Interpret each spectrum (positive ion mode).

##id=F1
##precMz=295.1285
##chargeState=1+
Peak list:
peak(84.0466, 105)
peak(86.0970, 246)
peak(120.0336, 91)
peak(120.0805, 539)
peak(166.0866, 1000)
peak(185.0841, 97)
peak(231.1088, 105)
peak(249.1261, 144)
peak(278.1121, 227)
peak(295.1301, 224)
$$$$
Ion C14H19N2O5+, likely [M+H]+ of C14H18N2O5; structure open. Class: Carboxylic acids and derivatives. Estimated probability 0.94. Retention 118 s.
Chance of each structure for C14H18N2O5 [M+H]+: Glutamylphenylalanine, NC(CCC(=O)NC(Cc1ccccc1)C(=O)O)C(=O)O: 0.30; 4-amino-4-[(1-carboxy-2-phenylethyl)carbamoyl]butanoic acid, NC(CCC(=O)O)C(=O)NC(Cc1ccccc1)C(=O)O: 0.04; not listed: 0.66
Annotated peaks: m/z 295.1301 C14H19N2O5+ (precursor); m/z 166.0866 C9H12NO2+; m/z 120.0805 C8H10N+; m/z 86.0970 C5H12N+

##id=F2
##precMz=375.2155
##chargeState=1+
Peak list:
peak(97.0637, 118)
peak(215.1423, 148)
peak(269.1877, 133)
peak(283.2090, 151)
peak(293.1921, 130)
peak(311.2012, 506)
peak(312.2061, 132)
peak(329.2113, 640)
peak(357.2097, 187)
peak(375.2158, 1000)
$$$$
Ion C22H31O5+, likely [M+H]+ of C22H30O5; structure open. Estimated probability 0.94. Retention 209 s.
Chance of each structure for C22H30O5 [M+H]+: CC(=O)C1(OC=O)CCC2C3CCC4=CC(=O)CCC4(C)C3(O)CCC21C: 0.07; CC12CCC(=O)C=C1CCC1C2CCC2(C)C1CCC2(O)C(=O)COC=O: 0.04; not listed: 0.89
Annotated peaks: m/z 375.2158 C22H31O5+ (precursor); m/z 329.2113 C21H29O3+ (CH2O2 lost); m/z 311.2012 C21H27O2+ (CH2O2 + H2O lost); m/z 215.1423 C15H19O+; m/z 97.0637 C6H9O+

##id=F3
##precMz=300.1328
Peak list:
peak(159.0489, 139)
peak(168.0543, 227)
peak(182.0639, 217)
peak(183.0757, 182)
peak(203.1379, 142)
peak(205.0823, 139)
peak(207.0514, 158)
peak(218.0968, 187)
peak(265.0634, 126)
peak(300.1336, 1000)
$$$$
Not annotated. Retention 174 s.

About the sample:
Organism or sample type: Homo sapiens
Mass spectrometer: maXis
Study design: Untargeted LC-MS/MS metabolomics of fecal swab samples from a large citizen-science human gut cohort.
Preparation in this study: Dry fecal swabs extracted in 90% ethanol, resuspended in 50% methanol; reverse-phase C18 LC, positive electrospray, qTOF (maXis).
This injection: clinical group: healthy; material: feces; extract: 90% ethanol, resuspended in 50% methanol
Project: AmericanGut3K dataset
